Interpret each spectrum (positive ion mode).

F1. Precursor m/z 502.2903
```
[459.2467, 100%] [C21H41NaO7P+ (loss of C2H5N)]
[460.2500, 34%]
[339.2898, 26%]
[195.0030, 12%]
[340.2917, 11%]
[441.2375, 10%]
[502.2873, 6%] [precursor]
[379.2834, 4%]
[120.9600, 3%]
```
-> [M+Na]+ of C23H46NO7P. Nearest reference: LPE 18:1; the fit is partial. Retention 7.1 min.

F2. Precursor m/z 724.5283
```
[184.0724, 100%]
[361.2731, 90%]
[542.4903, 27%] [C36H64NO2+ (loss of C5H11O5P)]
[362.2764, 24%]
[666.4839, 20%] [C38H69NO6P+ (loss of C3H6O)]
[364.2600, 18%]
[279.2669, 15%] [C19H35O+]
[543.4938, 10%]
[583.5075, 9%]
[365.2640, 8%]
[306.2764, 8%] [C20H36NO+]
[584.5166, 8%]
[203.1770, 7%] [C15H23+]
[269.2254, 7%] [C20H29+]
[266.2833, 7%] [C18H36N+]
[599.5049, 6%]
[667.4832, 6%]
[146.9826, 6%] [C4H4O4P+]
[95.0860, 6%]
[105.0693, 6%] [C8H9+]
[280.2682, 5%]
[133.0993, 5%] [C10H13+]
[149.0003, 5%]
[119.0845, 5%] [C9H11+]
[121.1000, 4%] [C9H13+]
[204.1826, 4%]
[171.1152, 4%] [C13H15+]
[330.2787, 4%]
```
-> Composition C41H75NO7P+; not identified further. Retention 9.6 min.

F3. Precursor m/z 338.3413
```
[97.1002, 100%] [C7H13+]
[338.3416, 99%] [precursor]
[135.1153, 81%] [C10H15+]
[83.0850, 80%] [C6H11+]
[121.0997, 75%] [C9H13+]
[100.0751, 74%] [C5H10NO+]
[149.1312, 72%] [C11H17+ (loss of C11H27NO)]
[114.0898, 64%] [C6H12NO+]
[95.0845, 62%] [C7H11+]
[321.3174, 57%]
[139.1101, 55%] [C9H15O+ (loss of C13H29N)]
[303.3037, 54%] [C22H39+ (loss of H2O + NH3)]
[142.1210, 54%] [C8H16NO+ (loss of C14H28)]
[128.1053, 52%] [C7H14NO+]
[111.1161, 50%] [C8H15+]
[97.0640, 50%] [C6H9O+]
[107.0849, 46%] [C8H11+]
[109.0993, 45%]
[111.0787, 43%] [C7H11O+]
[93.0693, 43%] [C7H9+]
[163.1480, 42%]
[296.3316, 38%]
[156.1370, 33%] [C9H18NO+ (loss of C13H26)]
[81.0695, 32%] [C6H9+]
[153.1259, 29%] [C10H17O+ (loss of C12H27N)]
[79.0541, 28%]
[177.1633, 27%] [C13H21+ (loss of C9H23NO)]
[125.0956, 26%] [C8H13O+]
```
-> FA 22:1 amide, C22H43NO, [M+H]+ (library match). Retention 9.7 min.

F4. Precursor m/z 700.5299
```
[184.0714, 100%]
[337.2723, 73%] [C21H37O3+]
[338.2777, 30%]
[355.2838, 28%] [C24H37NO+•]
[575.5034, 17%]
[550.4940, 16%]
[599.5067, 16%]
[409.3330, 15%]
[356.2884, 14%]
[551.4928, 11%]
[410.3321, 10%]
[633.5063, 10%]
[549.4865, 10%]
[577.5208, 10%]
[306.2773, 9%] [C20H36NO+]
[600.5027, 9%]
[382.3029, 9%] [C19H45NO4P+]
[123.1162, 9%] [C9H15+]
[279.2643, 8%]
[364.2596, 8%]
[109.0984, 7%]
[381.3025, 7%]
[559.5101, 7%]
[601.5155, 7%] [C39H69O4+ (loss of H6NO3P)]
[121.1004, 6%] [C9H13+]
[263.2359, 6%] [C18H31O+]
[573.4938, 6%] [C34H70O4P+ (loss of C5H5NO3)]
[339.2888, 6%]
```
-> Best ion formula, uncertain: C39H75NO7P+. Retention 10.7 min.

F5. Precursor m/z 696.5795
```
[355.2831, 100%] [C21H39O4+]
[549.4885, 58%] [C38H63NO+•]
[409.3316, 43%]
[550.4929, 27%]
[383.3140, 27%] [C23H43O4+]
[381.3004, 26%] [C26H39NO+•]
[337.2745, 22%] [C24H35N+•]
[356.2850, 20%]
[410.3360, 19%]
[211.2034, 18%] [C14H27O+]
[599.5034, 13%]
[109.1008, 10%] [C8H13+]
[95.0855, 10%] [C7H11+]
[279.2677, 6%] [C19H35O+]
[382.2996, 5%]
[409.3737, 5%]
[137.1326, 5%]
[600.5076, 5%]
[237.2204, 5%] [C16H29O+]
[437.3628, 5%]
[135.1143, 4%]
[411.3430, 4%] [C25H47O4+]
[184.0717, 4%]
[265.2484, 4%]
[339.2896, 4%]
[384.3194, 4%]
[306.2776, 4%]
[245.2306, 4%]
```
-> Composition C41H78NO7+; not identified further. Retention 10.7 min.

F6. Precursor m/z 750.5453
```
[184.0719, 100%]
[361.2723, 41%] [C23H37O3+]
[747.5571, 28%]
[387.2862, 25%] [C25H39O3+]
[748.5637, 15%]
[362.2775, 12%]
[390.2756, 9%]
[609.5278, 8%]
[388.2937, 8%] [C21H43NO3P+]
[613.5175, 5%] [C40H69O4+ (loss of C3H8NO3P)]
[364.2598, 5%]
[203.1788, 5%] [C15H23+]
[305.2803, 4%] [C21H37O+]
[610.5270, 3%]
[133.1008, 3%]
[464.3121, 3%]
[292.2954, 3%]
[95.0859, 2%]
[148.9957, 2%]
[606.5443, 2%]
[93.0701, 2%]
[614.5210, 2%]
[119.0826, 2%]
[147.1158, 2%]
[91.0540, 2%]
[105.0706, 2%]
```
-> Composition C43H77NO7P+; not identified further. Retention 9.8 min.

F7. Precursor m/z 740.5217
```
[599.5046, 100%]
[600.5066, 41%]
[304.2623, 30%]
[306.2788, 22%]
[601.5119, 12%]
[263.2372, 10%]
[307.2822, 8%]
[337.2743, 7%]
[305.2683, 4%]
[123.1157, 4%] [C9H15+]
[109.1004, 4%] [C8H13+]
[95.0847, 3%]
[597.4962, 3%]
[149.1341, 3%]
[338.2715, 3%]
[175.1496, 3%]
[121.0998, 3%] [C9H13+]
[153.1295, 3%]
[184.0727, 2%]
```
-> [M+H]+ of C41H74NO8P. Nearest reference: PE 36:4; the fit is partial. Retention 7.1 min.

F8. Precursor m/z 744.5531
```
[184.0722, 100%]
[601.5184, 45%]
[602.5237, 22%]
[306.2787, 17%]
[132.1005, 14%] [C6H14NO2+]
[308.2954, 10%]
[337.2716, 8%] [C21H37O3+]
[744.5550, 8%] [precursor]
[339.2894, 7%]
[313.2720, 7%] [C19H37O3+]
[307.2805, 7%]
[185.0741, 7%]
[603.5313, 6%] [C39H71O4+ (loss of C2H8NO4P)]
[86.0952, 3%]
[309.2927, 3%]
[265.2512, 3%]
[109.0997, 3%]
[574.4933, 2%]
[573.5009, 2%]
```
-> Composition C41H79NO8P+; not identified further. Retention 10.6 min.

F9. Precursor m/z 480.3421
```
[184.0725, 100%]
[480.3433, 75%] [precursor]
[104.1056, 54%] [C5H14NO+]
[124.9983, 40%] [C2H6O4P+]
[181.0254, 30%] [C5H10O5P+]
[240.0974, 26%] [C8H19NO5P+]
[339.2911, 23%]
[86.0949, 17%] [C5H12N+]
[340.2908, 10%]
[98.9869, 5%]
```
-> C24H51NO6P+; most likely C24H50NO6P as [M+H]+. No structure assigned. Retention 7.2 min.

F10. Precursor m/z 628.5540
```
[495.4412, 100%] [C34H57NO+•]
[383.3142, 98%] [C23H43O4+]
[355.2839, 81%]
[411.3463, 75%]
[412.3526, 27%]
[377.2649, 24%]
[496.4508, 21%]
[211.2062, 20%]
[439.3785, 19%]
[356.2874, 17%]
[99.0774, 16%]
[109.1013, 16%] [C8H13+]
[95.0847, 16%] [C7H11+]
[384.3090, 16%] [C22H42NO4+]
[327.2526, 15%] [C22H33NO+•]
[183.1752, 14%]
[625.0323, 14%]
[221.2214, 13%]
[123.1149, 13%] [C9H15+]
[405.3002, 13%]
[517.4205, 12%]
[239.2269, 11%]
```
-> Formula only (level 4): ion C37H74NO6+; adduct uncertain. Retention 10.2 min.

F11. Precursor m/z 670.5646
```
[355.2845, 100%] [C24H37NO+•]
[383.3148, 60%] [C23H43O4+]
[523.4722, 56%] [C36H61NO+•]
[524.4774, 25%]
[356.2863, 20%]
[384.3192, 16%]
[211.2047, 15%] [C14H27O+]
[184.0697, 8%]
[239.2363, 7%] [C16H31O+]
[327.2535, 7%]
[109.0983, 6%]
[95.0855, 6%] [C7H11+]
[575.5089, 5%]
[411.3482, 4%]
[123.1148, 4%]
[525.4781, 3%]
[328.2559, 3%]
[313.2724, 3%]
[212.2064, 3%]
[240.2386, 3%]
[85.1006, 2%]
```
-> Composition C39H76NO7+; not identified further. Retention 10.6 min.

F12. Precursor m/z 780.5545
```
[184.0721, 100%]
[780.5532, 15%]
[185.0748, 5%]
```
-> C44H79NO8P+; most likely C44H78NO8P as [M+H]+. No structure assigned. Class: Glycerophospholipids. Retention 8.5 min.

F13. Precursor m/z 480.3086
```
[339.2890, 100%]
[340.2925, 33%]
[308.2938, 15%] [C20H38NO+ (loss of C3H9O6P)]
[265.2491, 4%] [C18H33O+]
[309.2960, 4%]
[341.2966, 4%]
[155.0093, 4%]
[173.0212, 3%]
[135.1136, 3%]
[98.9835, 3%]
[95.0853, 2%]
[121.1003, 2%]
```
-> lysophosphatidylethanolamine; LPE 18:1; C23H46NO7P; [M+H]+. Retention 7.1 min.

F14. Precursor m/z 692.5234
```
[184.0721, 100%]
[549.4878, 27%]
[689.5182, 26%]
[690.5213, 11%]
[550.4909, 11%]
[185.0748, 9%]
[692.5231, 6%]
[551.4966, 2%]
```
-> [M+H]+ of PC 29:0, C37H74NO8P (rule-based lipid annotation). Retention 9.4 min.

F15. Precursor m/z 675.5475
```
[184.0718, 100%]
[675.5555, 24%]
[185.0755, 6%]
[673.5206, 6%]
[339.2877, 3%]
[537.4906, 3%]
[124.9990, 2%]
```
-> C37H76N2O6P+; most likely C37H75N2O6P as [M+H]+. No structure assigned. Retention 10.3 min.

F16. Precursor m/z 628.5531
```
[355.2828, 100%] [C21H39O4+]
[383.3160, 85%]
[523.4734, 72%] [C36H61NO+•]
[524.4761, 18%]
[356.2875, 18%]
[384.3198, 16%]
[545.4552, 14%]
[377.2694, 13%]
[211.2049, 13%] [C14H27O+]
[239.2359, 12%] [C16H31O+]
[405.2973, 11%]
[411.3458, 10%] [C25H47O4+]
[327.2535, 8%]
[525.4755, 5%]
[95.0841, 5%] [C7H11+]
[81.0688, 4%]
[183.1708, 4%]
[328.2579, 3%]
```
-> Composition C37H74NO6+; not identified further. Retention 10.6 min.

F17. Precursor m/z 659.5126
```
[659.5100, 100%] [precursor]
[184.0718, 6%]
[355.2812, 3%]
[465.3999, 2%] [C28H53N2O3+ (loss of C8H19O3P)]
[521.4529, 1%]
[383.3156, 1%]
[155.1367, 1%]
```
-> Level 3: SM 31:2;O2 | C36H71N2O6P | [M+H]+. Only the total of carbons and double bonds is known. Retention 9.8 min.

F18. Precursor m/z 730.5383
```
[184.0719, 100%]
[589.5190, 98%]
[590.5222, 52%] [C34H73NO4P+ (loss of C6H4O4)]
[575.5044, 12%]
[591.5258, 11%]
[185.0748, 7%]
[603.5333, 6%] [C39H71O4+ (loss of CH6NO4P)]
[576.5087, 5%]
[109.1015, 4%]
[306.2770, 4%]
[123.1154, 4%]
[265.2525, 4%]
[251.2357, 4%]
[337.2734, 3%]
[339.2890, 3%]
[118.0862, 3%]
[411.3440, 3%]
[135.1138, 3%]
[730.5448, 3%]
[327.2905, 3%]
[266.2559, 3%]
[149.1291, 2%]
[294.2809, 2%]
[325.2714, 2%]
[111.1161, 2%]
[604.5307, 2%]
[151.1486, 2%]
```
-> Composition C40H77NO8P+; not identified further. Retention 10.2 min.

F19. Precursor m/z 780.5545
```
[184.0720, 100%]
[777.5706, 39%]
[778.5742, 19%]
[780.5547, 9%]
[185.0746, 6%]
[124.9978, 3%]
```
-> [M+H]+ of PC 36:5, C44H78NO8P (rule-based lipid annotation). Only the total of carbons and double bonds is known. Retention 9.4 min.

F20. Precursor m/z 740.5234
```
[306.2782, 100%] [C20H36NO+]
[307.2820, 22%]
[601.5190, 11%]
[599.5036, 10%]
[164.0072, 9%]
[738.5052, 7%]
[184.0721, 6%]
[597.4858, 6%] [C39H65O4+ (loss of C2H10NO4P)]
[575.5043, 5%]
[603.5341, 5%]
[695.4639, 5%]
[337.2735, 4%]
[308.2914, 4%] [C20H38NO+]
[602.5242, 4%]
[600.5064, 4%]
[598.4905, 3%]
[313.2737, 3%]
[696.4650, 3%]
[120.9643, 3%]
[576.5094, 2%]
```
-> Composition C41H75NO8P+; not identified further. Class: Glycerophospholipids. Retention 9.5 min.

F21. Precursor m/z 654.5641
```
[549.4882, 100%] [C38H63NO+•]
[355.2838, 91%] [C24H37NO+•]
[409.3331, 82%]
[550.4926, 26%]
[383.3152, 24%]
[381.2972, 23%] [C23H41O4+]
[356.2837, 21%]
[410.3269, 17%]
[571.4672, 12%]
[211.2083, 9%]
[377.2702, 8%]
[109.1002, 8%] [C8H13+]
[384.3216, 7%]
[265.2468, 7%]
[111.1152, 7%] [C8H15+]
[382.3015, 7%]
[237.2222, 7%]
[149.1333, 6%]
[95.0823, 6%]
```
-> Composition C39H76NO6+; not identified further. Retention 10.8 min.

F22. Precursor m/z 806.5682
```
[184.0721, 100%]
[804.5524, 17%]
[806.5685, 14%] [precursor]
[621.4875, 13%] [C44H63NO+•]
[745.4767, 13%]
[146.9806, 12%]
[185.0755, 6%]
[622.4886, 5%]
[746.4844, 5%]
[599.5023, 4%] [C39H67O4+]
```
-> C46H81NO8P+; most likely C46H80NO8P as [M+H]+. No structure assigned. Retention 10.0 min.

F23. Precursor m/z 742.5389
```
[601.5195, 100%]
[602.5229, 47%]
[306.2782, 10%] [C20H36NO+]
[603.5267, 10%]
[265.2507, 5%] [C18H33O+]
[263.2359, 4%] [C18H31O+]
[337.2729, 3%]
[339.2882, 3%]
[307.2813, 2%]
[135.1156, 2%]
[308.2930, 2%]
```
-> Lipid: PE 36:3 (C41H76NO8P, [M+H]+). Retention 9.6 min.

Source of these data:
Source given for the study: food metagenome
Instrument: maXis
Extract: ethanol-water (19:1)
Material: ricotta cow
Method: C18 reverse phase UHPLC, maXis Impact HD, ESI positive, LC-MS/MS
Project: GFOP - Food - Italy - Italy plate1
Tags: food, Italy
Accession: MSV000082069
